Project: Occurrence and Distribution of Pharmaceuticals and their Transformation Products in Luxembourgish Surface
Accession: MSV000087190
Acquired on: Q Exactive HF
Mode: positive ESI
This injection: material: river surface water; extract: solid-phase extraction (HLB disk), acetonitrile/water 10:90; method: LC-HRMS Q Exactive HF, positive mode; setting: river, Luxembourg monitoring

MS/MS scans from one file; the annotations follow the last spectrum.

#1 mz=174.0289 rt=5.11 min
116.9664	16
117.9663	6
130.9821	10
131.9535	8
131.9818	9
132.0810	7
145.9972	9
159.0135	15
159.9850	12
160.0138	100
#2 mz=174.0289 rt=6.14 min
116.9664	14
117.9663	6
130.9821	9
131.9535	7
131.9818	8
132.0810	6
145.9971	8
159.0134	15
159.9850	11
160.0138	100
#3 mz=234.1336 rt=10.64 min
70.0653	6	C4H8N+
84.0446	12	C4H6NO+
100.0759	12	C5H10NO+
128.0708	51	C6H10NO2+
190.1076	6	C8H16NO4+ (C2H4O lost)
191.1309	28
206.1388	6	C9H20NO4+ (CO lost)
216.1026	8
216.1235	54	C10H18NO4+ (H2O lost)
234.1341	100	C10H20NO5+ precursor
#4 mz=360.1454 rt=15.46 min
109.0287	3
180.0811	11	C13H10N+
190.0655	7	C14H8N+
206.0843	6
207.0920	100	C14H11N2+
223.0982	4
235.0982	37	C14H11N4+

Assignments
1 (174.0289): Not annotated.
2 (174.0289): No confident match or formula.
3 (234.1336): Composition C10H20NO5+; not identified further.
4 (360.1454): Likely formula C20H17N5O2 ([M+H]+, ion C20H18N5O2+). Class: Benzene and substituted derivatives.
